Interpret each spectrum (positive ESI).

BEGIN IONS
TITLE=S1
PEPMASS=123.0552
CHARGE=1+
96.044 999 C5H6NO+ (loss of HCN)
123.055 971 C6H7N2O+ (precursor)
81.045 816 C4H5N2+ (loss of C2H2O)
95.060 460 C5H7N2+ (loss of CO)
79.018 109 C5H3O+ (loss of CH4N2)
88.023 84
100.024 68
84.081 56
80.050 55 C5H6N+ (loss of HNCO)
99.055 53
70.065 43
106.065 42
56.965 32
END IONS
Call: Ion formula C6H7N2O+; adduct and structure open. (p = 1.00). Observed at 19 s.

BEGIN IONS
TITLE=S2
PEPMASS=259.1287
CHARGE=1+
259.129 999 C11H19N2O5+ (precursor)
84.081 428 C5H10N+
241.118 399 C11H17N2O4+ (loss of H2O)
84.045 240 C4H6NO+
86.096 224 C5H12N+
110.071 217
242.103 215 C11H16NO5+ (loss of NH3)
243.134 169
130.050 141 C5H8NO3+
227.103 137 C10H15N2O4+ (loss of CH4O)
224.092 132 C11H14NO4+ (loss of H2O + NH3)
209.092 128 C10H13N2O3+ (loss of CH6O2)
152.071 123 C8H10NO2+
72.081 121 C4H10N+
END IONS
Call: Likely formula C11H18N2O5 ([M+H]+, ion C11H19N2O5+). (p = 0.81). Observed at 21 s.

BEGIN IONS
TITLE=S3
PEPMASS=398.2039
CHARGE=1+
127.087 999 C6H11N2O+
70.065 766 C4H8N+
155.082 594 C7H11N2O2+
244.129 422 C10H18N3O4+
213.123 183 C10H17N2O3+
398.203 160 C17H28N5O6+ (precursor)
147.077 120 C5H11N2O3+
252.134 62 C12H18N3O3+
187.107 54 C8H15N2O3+
341.183 43 C15H25N4O5+ (loss of C2H3NO)
110.071 38
116.071 38
84.045 37
130.050 30
END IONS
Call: Likely formula C17H27N5O6 ([M+H]+, ion C17H28N5O6+). (p = 1.00). Observed at 23 s.
Chance of each structure for C17H27N5O6 [M+H]+: 0.22 NCC(=O)N1CCCC1C(=O)N1CCCC1C(=O)NC(CCC(N)=O)C(=O)O (in silico) | 0.78 not listed

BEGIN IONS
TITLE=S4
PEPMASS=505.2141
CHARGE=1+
86.097 999 C5H12N+
259.092 569 C10H15N2O6+
229.118 353 C10H17N2O4+
84.045 278 C4H6NO+
245.077 262 C9H13N2O6+
241.082 260 C10H13N2O5+
217.082 227 C8H13N2O5+
148.061 200 C5H10NO4+
201.124 195 C9H17N2O3+
102.055 169 C4H8NO2+
130.050 160 C5H8NO3+
277.103 125 C10H17N2O7+
183.113 122 C9H15N2O2+
358.161 103 C15H24N3O7+
END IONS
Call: Likely formula C20H32N4O11 ([M+H]+, ion C20H33N4O11+). (p = 1.00). Observed at 26 s.
Chance of each structure for C20H32N4O11 [M+H]+: 0.15 CCC(C)C(N)C(=O)NC(CC(=O)O)C(=O)NC(CCC(=O)O)C(=O)NC(CCC(=O)O)C(=O)O (in silico) | 0.85 not listed

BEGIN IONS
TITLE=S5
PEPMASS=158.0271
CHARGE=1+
115.021 999 C5H7OS+ (loss of HNCO)
158.027 499 C6H8NO2S+ (precursor)
125.003 289
141.001 279 C6H5O2S+ (loss of NH3)
73.011 213 C3H5S+ (loss of C3H3NO2)
128.951 201
146.961 164
55.935 155
87.026 136 C4H7S+ (loss of C2HNO2)
97.007 130
106.992 105
135.945 88
153.956 79
116.017 65 C4H6NOS+ (loss of C2H2O)
END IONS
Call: Ion formula C6H8NO2S+; adduct and structure open. (p = 0.93). Observed at 27 s.

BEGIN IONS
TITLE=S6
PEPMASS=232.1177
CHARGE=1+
86.096 999 C5H12N+
72.081 318 C4H10N+
116.070 178 C5H10NO2+
117.055 146 C5H9O3+
87.100 103
84.960 81
70.065 50 C4H8N+
69.034 48 C4H5O+
186.991 41
81.034 40
85.065 40
187.144 38
84.081 30
END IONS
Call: Likely formula C10H17NO5 ([M+H]+, ion C10H18NO5+). Likely class: Carboxylic acids and derivatives. (p = 0.90). Observed at 42 s.

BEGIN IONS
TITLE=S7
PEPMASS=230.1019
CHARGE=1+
166.086 999 C9H12NO2+ (loss of CH2O2 + H2O)
70.065 350 C4H8N+
184.097 299 C9H14NO3+ (loss of CH2O2)
115.039 146 C5H7O3+
116.071 119 C5H10NO2+
138.091 108 C8H12NO+ (loss of C2H4O4)
124.076 73 C7H10NO+
84.081 70 C5H10N+
230.102 68 C10H16NO5+ (precursor)
51.009 41 H3O3+
END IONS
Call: Likely formula C10H15NO5 ([M+H]+, ion C10H16NO5+). (p = 0.97). Observed at 86 s.
Chance of each structure for C10H15NO5 [M+H]+: 0.36 1-(4-carboxybutanoyl)pyrrolidine-2-carboxylic acid, O=C(O)CCCC(=O)N1CCCC1C(=O)O | 0.64 not listed

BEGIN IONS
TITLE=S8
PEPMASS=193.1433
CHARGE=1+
59.050 999 C3H7O+
135.044 361
58.066 97
57.034 49 C3H5O+
END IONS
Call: Likely formula C9H20O4 ([M+H]+, ion C9H21O4+). (p = 0.99). Observed at 122 s.
Chance of each structure for C9H20O4 [M+H]+: 0.34 2-[2-(2-hydroxypropoxy)propoxy]propan-1-ol, CC(O)COC(C)COC(C)CO | 0.28 3-[3-(3-hydroxypropoxy)propoxy]propan-1-ol, OCCCOCCCOCCCO | 0.05 1-[2-(2-hydroxypropoxy)propoxy]propan-2-ol, CC(O)COCC(C)OCC(C)O | 0.33 not listed

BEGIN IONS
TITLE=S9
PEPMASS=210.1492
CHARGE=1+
192.138 999 C12H18NO+ (loss of H2O)
210.149 863 C12H20NO2+ (precursor)
59.050 210 C3H7O+
149.059 102
89.060 102
186.966 94
103.076 85 C5H11O2+
192.102 85
138.128 70 C9H16N+ (loss of C3H4O2)
105.034 69 C7H5O+
73.065 64 C4H9O+
120.081 61 C8H10N+ (loss of C4H10O2)
84.960 57
153.068 49
END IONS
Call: Ion formula C12H20NO2+; adduct and structure open. (p = 0.92). Observed at 130 s.

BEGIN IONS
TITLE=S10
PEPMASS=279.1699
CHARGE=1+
120.081 999 C8H10N+
204.044 297
124.087 141
156.011 136
86.096 84 C5H12N+
108.044 78 C6H6NO+
279.170 55 C15H23N2O3+ (precursor)
121.084 38
132.102 38
92.050 30
END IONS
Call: Likely formula C15H22N2O3 ([M+H]+, ion C15H23N2O3+). (p = 1.00). Observed at 143 s.
Chance of each structure for C15H22N2O3 [M+H]+: 0.06 H-Phe-Leu-OH, CC(C)CC(NC(=O)C(N)Cc1ccccc1)C(=O)O | 0.04 Phenylalanylisoleucine, CCC(C)C(NC(=O)C(N)Cc1ccccc1)C(=O)O | 0.90 not listed

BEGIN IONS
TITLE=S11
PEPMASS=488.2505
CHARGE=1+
70.065 999 C4H8N+
263.139 497 C14H19N2O3+
226.120 422 C10H16N3O3+
198.124 110 C9H16N3O2+
86.097 97 C5H12N+
131.936 75
115.087 72 C5H11N2O+
91.926 59
59.000 47
END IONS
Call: Ion formula C24H34N5O6+; adduct and structure open. (p = 1.00). Observed at 147 s.

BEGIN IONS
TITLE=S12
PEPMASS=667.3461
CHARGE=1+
70.065 999 C4H8N+
279.134 801 C14H19N2O4+
126.055 720 C6H8NO2+
98.060 659 C5H8NO+
376.186 630 C19H26N3O5+
473.243 482 C29H33N2O4+
195.113 425 C10H15N2O2+
667.345 102 C34H47N6O8+ (precursor)
167.118 89 C9H15N2O+
355.156 62
165.055 61 C9H9O3+
474.550 59
233.036 56
375.946 55
END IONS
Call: Likely formula C34H46N6O8 ([M+H]+, ion C34H47N6O8+). (p = 0.99). Observed at 148 s.
Chance of each structure for C34H46N6O8 [M+H]+: 0.21 O=C(O)C(Cc1ccc(O)cc1)NC(=O)C1CCCN1C(=O)C1CCCN1C(=O)C1CCCN1C(=O)C1CCCN1C(=O)C1CCCN1 (in silico) | 0.79 not listed

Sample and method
Species: Homo sapiens
Acquired on: Q Exactive
Study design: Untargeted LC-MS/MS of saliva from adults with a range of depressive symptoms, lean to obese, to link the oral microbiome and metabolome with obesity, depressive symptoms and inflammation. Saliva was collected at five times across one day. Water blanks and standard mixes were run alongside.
Time: 16:00 h
Material: saliva
Extract: 80% methanol
Dataset: SEED - Saliva Dataset
Accession: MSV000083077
